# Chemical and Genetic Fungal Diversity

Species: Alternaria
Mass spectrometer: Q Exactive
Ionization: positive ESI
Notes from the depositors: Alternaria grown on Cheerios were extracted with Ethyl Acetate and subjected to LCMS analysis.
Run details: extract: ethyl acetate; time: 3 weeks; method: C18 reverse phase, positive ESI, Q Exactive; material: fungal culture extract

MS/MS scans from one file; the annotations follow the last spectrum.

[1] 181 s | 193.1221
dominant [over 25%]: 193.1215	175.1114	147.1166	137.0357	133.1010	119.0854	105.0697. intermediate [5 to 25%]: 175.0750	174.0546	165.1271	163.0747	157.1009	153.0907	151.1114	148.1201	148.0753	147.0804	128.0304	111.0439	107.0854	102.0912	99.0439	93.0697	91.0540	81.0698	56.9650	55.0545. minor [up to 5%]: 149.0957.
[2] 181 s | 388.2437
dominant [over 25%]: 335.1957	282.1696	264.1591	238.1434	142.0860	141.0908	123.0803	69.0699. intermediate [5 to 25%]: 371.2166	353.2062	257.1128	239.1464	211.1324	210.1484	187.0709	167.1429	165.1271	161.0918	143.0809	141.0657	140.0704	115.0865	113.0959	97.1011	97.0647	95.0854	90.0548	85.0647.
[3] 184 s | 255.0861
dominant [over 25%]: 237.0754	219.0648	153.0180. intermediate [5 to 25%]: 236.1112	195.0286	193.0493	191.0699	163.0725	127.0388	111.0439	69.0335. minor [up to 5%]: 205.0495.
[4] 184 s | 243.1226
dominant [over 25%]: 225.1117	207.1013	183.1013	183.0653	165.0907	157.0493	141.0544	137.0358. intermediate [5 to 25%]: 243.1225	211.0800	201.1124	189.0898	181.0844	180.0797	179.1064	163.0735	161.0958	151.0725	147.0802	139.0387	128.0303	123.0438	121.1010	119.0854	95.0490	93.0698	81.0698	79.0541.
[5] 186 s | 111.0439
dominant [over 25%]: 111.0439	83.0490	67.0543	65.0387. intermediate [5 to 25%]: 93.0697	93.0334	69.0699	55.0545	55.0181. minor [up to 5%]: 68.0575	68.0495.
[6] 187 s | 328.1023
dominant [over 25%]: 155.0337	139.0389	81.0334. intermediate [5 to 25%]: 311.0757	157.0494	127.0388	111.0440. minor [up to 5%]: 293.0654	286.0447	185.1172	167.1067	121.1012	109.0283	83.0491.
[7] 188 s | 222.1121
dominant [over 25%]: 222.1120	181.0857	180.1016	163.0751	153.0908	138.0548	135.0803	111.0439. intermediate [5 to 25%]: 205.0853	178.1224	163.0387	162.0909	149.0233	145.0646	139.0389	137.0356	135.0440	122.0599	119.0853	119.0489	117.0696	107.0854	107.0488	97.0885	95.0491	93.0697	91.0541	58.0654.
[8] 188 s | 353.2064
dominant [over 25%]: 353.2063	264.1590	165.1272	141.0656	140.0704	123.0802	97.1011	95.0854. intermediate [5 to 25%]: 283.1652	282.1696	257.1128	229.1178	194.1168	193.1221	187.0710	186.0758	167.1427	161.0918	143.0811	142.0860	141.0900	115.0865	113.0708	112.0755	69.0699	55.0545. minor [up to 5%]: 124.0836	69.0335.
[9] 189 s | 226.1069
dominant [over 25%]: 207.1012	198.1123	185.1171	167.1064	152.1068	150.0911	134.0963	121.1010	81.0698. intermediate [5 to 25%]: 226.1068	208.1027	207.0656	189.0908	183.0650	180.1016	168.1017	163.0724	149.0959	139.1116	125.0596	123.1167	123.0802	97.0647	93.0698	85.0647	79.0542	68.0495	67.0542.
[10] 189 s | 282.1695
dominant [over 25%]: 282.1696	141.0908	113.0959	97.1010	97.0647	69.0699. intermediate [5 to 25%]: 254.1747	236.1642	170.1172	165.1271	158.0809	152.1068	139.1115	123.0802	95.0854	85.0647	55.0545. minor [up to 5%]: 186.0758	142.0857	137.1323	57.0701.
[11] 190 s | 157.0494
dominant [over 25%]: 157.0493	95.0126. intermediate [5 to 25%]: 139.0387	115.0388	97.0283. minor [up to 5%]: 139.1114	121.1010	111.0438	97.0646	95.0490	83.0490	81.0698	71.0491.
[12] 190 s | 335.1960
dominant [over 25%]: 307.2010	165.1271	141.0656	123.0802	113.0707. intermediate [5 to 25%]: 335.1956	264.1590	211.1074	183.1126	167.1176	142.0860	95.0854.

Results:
1 (193.1221): Composition C12H17O2+; not identified further.
Peak formulas, by exact mass: 55.0545 C4H7+; 81.0698 C6H9+; 91.0540 C7H7+; 93.0697 C7H9+; 99.0439 C5H7O2+ (loss of C7H10); 105.0697 C8H9+ (loss of C4H8O2); 107.0854 C8H11+ (loss of C4H6O2); 111.0439 C6H7O2+ (loss of C6H10); 119.0854 C9H11+ (loss of C3H6O2); 133.1010 C10H13+ (loss of C2H4O2); 147.0804 C10H11O+ (loss of C2H6O); 147.1166 C11H15+ (loss of CH2O2); 149.0957 C10H13O+ (loss of C2H4O); 151.1114 C10H15O+ (loss of C2H2O); 153.0907 C9H13O2+ (loss of C3H4); 157.1009 C12H13+ (loss of 2 H2O); 163.0747 C10H11O2+ (loss of C2H6); 165.1271 C11H17O+ (loss of CO); 175.1114 C12H15O+ (loss of H2O); 193.1215 precursor
2 (388.2437): Likely formula C18H30N2O6 ([M+NH4]+, ion C18H34N3O6+). Estimated probability 0.79.
Peak formulas, by exact mass: 69.0699 C5H9+; 85.0647 C5H9O+; 90.0548 C3H8NO2+; 95.0854 C7H11+; 97.0647 C6H9O+; 97.1011 C7H13+; 113.0959 C7H13O+; 115.0865 C5H11N2O+; 123.0803 C8H11O+; 140.0704 C7H10NO2+; 141.0657 C6H9N2O2+; 141.0908 C8H13O2+; 142.0860 C7H12NO2+; 143.0809 C6H11N2O2+; 161.0918 C6H13N2O3+; 165.1271 C11H17O+; 167.1429 C11H19O+; 187.0709 C7H11N2O4+; 210.1484 C12H20NO2+; 211.1324 C12H19O3+; 238.1434 C13H20NO3+; 257.1128 C11H17N2O5+; 264.1591 C15H22NO3+; 282.1696 C15H24NO4+; 335.1957 C18H27N2O4+ (loss of 2 H2O + NH3); 353.2062 C18H29N2O5+ (loss of H2O + NH3); 371.2166 C18H31N2O6+ (loss of NH3)
3 (255.0861): Likely formula C12H14O6 ([M+H]+, ion C12H15O6+).
Peak formulas, by exact mass: 69.0335 C4H5O+; 111.0439 C6H7O2+; 127.0388 C6H7O3+; 153.0180 C7H5O4+; 191.0699 C11H11O3+ (loss of CH2O2 + H2O); 193.0493 C10H9O4+ (loss of C2H6O2); 195.0286 C9H7O5+ (loss of C3H8O); 205.0495 C11H9O4+ (loss of CH6O2); 219.0648 C12H11O4+ (loss of 2 H2O); 237.0754 C12H13O5+ (loss of H2O)
Ranked candidates for C12H14O6 [M+H]+: 13% CC(O)CC1(O)CC(=O)c2c(O)cc(O)cc2O1 (in silico); 87% other
4 (243.1226): Likely formula C12H18O5 ([M+H]+, ion C12H19O5+).
Peak formulas, by exact mass: 79.0541 C6H7+; 81.0698 C6H9+; 93.0698 C7H9+; 95.0490 C6H7O+; 119.0854 C9H11+; 121.1010 C9H13+; 123.0438 C7H7O2+; 141.0544 C7H9O3+; 147.0802 C10H11O+ (loss of C2H8O4); 157.0493 C7H9O4+ (loss of C5H10O); 161.0958 C11H13O+ (loss of CH6O4); 165.0907 C10H13O2+ (loss of C2H6O3); 179.1064 C11H15O2+ (loss of CH2O2 + H2O); 183.0653 C9H11O4+ (loss of C3H8O); 183.1013 C10H15O3+ (loss of C2H4O2); 201.1124 C10H17O4+ (loss of C2H2O); 207.1013 C12H15O3+ (loss of 2 H2O); 225.1117 C12H17O4+ (loss of H2O); 243.1225 precursor
5 (111.0439): Composition C6H7O2+; not identified further.
Peak formulas, by exact mass: 55.0181 C3H3O+ (loss of C3H4O); 55.0545 C4H7+ (loss of C2O2); 65.0387 C5H5+ (loss of CH2O2); 67.0543 C5H7+ (loss of CO2); 83.0490 C5H7O+ (loss of CO); 93.0334 C6H5O+ (loss of H2O); 111.0439 precursor
6 (328.1023): Composition C14H18NO8+; not identified further. Estimated probability 0.99.
Peak formulas, by exact mass: 81.0334 C5H5O+; 83.0491 C5H7O+; 109.0283 C6H5O2+; 111.0440 C6H7O2+; 121.1012 C9H13+; 127.0388 C6H7O3+; 139.0389 C7H7O3+; 155.0337 C7H7O4+; 157.0494 C7H9O4+; 167.1067 C10H15O2+; 293.0654 C14H13O7+ (loss of H2O + NH3); 311.0757 C14H15O8+ (loss of NH3)
7 (222.1121): Composition C12H16NO3+; not identified further. Estimated probability 0.98.
Peak formulas, by exact mass: 58.0654 C3H8N+; 91.0541 C7H7+; 93.0697 C7H9+; 95.0491 C6H7O+; 107.0488 C7H7O+; 107.0854 C8H11+; 111.0439 C6H7O2+; 117.0696 C9H9+; 119.0489 C8H7O+; 119.0853 C9H11+; 122.0599 C7H8NO+; 135.0440 C8H7O2+ (loss of C4H9NO); 135.0803 C9H11O+ (loss of C3H5NO2); 138.0548 C7H8NO2+ (loss of C5H8O); 139.0389 C7H7O3+ (loss of C5H9N); 145.0646 C10H9O+ (loss of C2H7NO2); 149.0233 C8H5O3+ (loss of C4H11N); 153.0908 C9H13O2+ (loss of C3H3NO); 162.0909 C10H12NO+ (loss of C2H4O2); 163.0387 C9H7O3+ (loss of C3H9N); 163.0751 C10H11O2+ (loss of C2H5NO); 178.1224 C11H16NO+ (loss of CO2); 180.1016 C10H14NO2+ (loss of C2H2O); 181.0857 C10H13O3+ (loss of C2H3N); 205.0853 C12H13O3+ (loss of NH3); 222.1120 precursor
8 (353.2064): Composition C18H29N2O5+; not identified further.
Peak formulas, by exact mass: 55.0545 C4H7+; 69.0335 C4H5O+; 69.0699 C5H9+; 95.0854 C7H11+; 97.1011 C7H13+; 112.0755 C6H10NO+; 113.0708 C5H9N2O+; 115.0865 C5H11N2O+; 123.0802 C8H11O+; 140.0704 C7H10NO2+; 141.0656 C6H9N2O2+; 141.0900 C8H13O2+; 142.0860 C7H12NO2+; 143.0811 C6H11N2O2+; 161.0918 C6H13N2O3+; 165.1272 C11H17O+; 167.1427 C11H19O+; 186.0758 C8H12NO4+; 187.0710 C7H11N2O4+; 193.1221 C12H17O2+; 194.1168 C11H16NO2+; 229.1178 C10H17N2O4+; 257.1128 C11H17N2O5+ (loss of C7H12); 264.1590 C15H22NO3+ (loss of C3H7NO2); 282.1696 C15H24NO4+ (loss of C3H5NO); 283.1652 C14H23N2O4+ (loss of C4H6O); 353.2063 precursor
9 (226.1069): Composition C11H16NO4+; not identified further.
Peak formulas, by exact mass: 67.0542 C5H7+; 68.0495 C4H6N+; 79.0542 C6H7+; 81.0698 C6H9+; 85.0647 C5H9O+; 93.0698 C7H9+; 97.0647 C6H9O+; 121.1010 C9H13+; 123.0802 C8H11O+; 123.1167 C9H15+; 125.0596 C7H9O2+; 134.0963 C9H12N+ (loss of C2H4O4); 139.1116 C9H15O+ (loss of C2HNO3); 149.0959 C10H13O+ (loss of CH3NO3); 150.0911 C9H12NO+ (loss of C2H4O3); 152.1068 C9H14NO+ (loss of C2H2O3); 167.1064 C10H15O2+ (loss of CHNO2); 168.1017 C9H14NO2+ (loss of C2H2O2); 180.1016 C10H14NO2+ (loss of CH2O2); 183.0650 C9H11O4+ (loss of C2H5N); 198.1123 C10H16NO3+ (loss of CO); 226.1068 precursor
10 (282.1695): Composition C15H24NO4+; not identified further.
Peak formulas, by exact mass: 55.0545 C4H7+; 57.0701 C4H9+; 69.0699 C5H9+; 85.0647 C5H9O+; 95.0854 C7H11+; 97.0647 C6H9O+; 97.1010 C7H13+; 113.0959 C7H13O+; 123.0802 C8H11O+; 137.1323 C10H17+; 139.1115 C9H15O+; 141.0908 C8H13O2+; 142.0857 C7H12NO2+; 152.1068 C9H14NO+; 158.0809 C7H12NO3+; 165.1271 C11H17O+; 170.1172 C9H16NO2+; 186.0758 C8H12NO4+ (loss of C7H12); 236.1642 C14H22NO2+ (loss of CH2O2); 254.1747 C14H24NO3+ (loss of CO); 282.1696 precursor
11 (157.0494): Likely formula C7H8O4 ([M+H]+, ion C7H9O4+). Estimated probability 0.92.
Peak formulas, by exact mass: 71.0491 C4H7O+ (loss of C3H2O3); 83.0490 C5H7O+ (loss of C2H2O3); 95.0126 C5H3O2+ (loss of C2H6O2); 95.0490 C6H7O+ (loss of CH2O3); 97.0283 C5H5O2+ (loss of C2H4O2); 111.0438 C6H7O2+ (loss of CH2O2); 115.0388 C5H7O3+ (loss of C2H2O); 139.0387 C7H7O3+ (loss of H2O); 157.0493 precursor
12 (335.1960): Composition C18H27N2O4+; not identified further. Likely class: Carboxylic acids and derivatives. Estimated probability 0.93.
Peak formulas, by exact mass: 95.0854 C7H11+; 113.0707 C5H9N2O+; 123.0802 C8H11O+; 141.0656 C6H9N2O2+; 142.0860 C7H12NO2+; 165.1271 C11H17O+; 167.1176 C9H15N2O+; 183.1126 C9H15N2O2+; 211.1074 C10H15N2O3+; 264.1590 C15H22NO3+ (loss of C3H5NO); 307.2010 C17H27N2O3+ (loss of CO); 335.1956 precursor
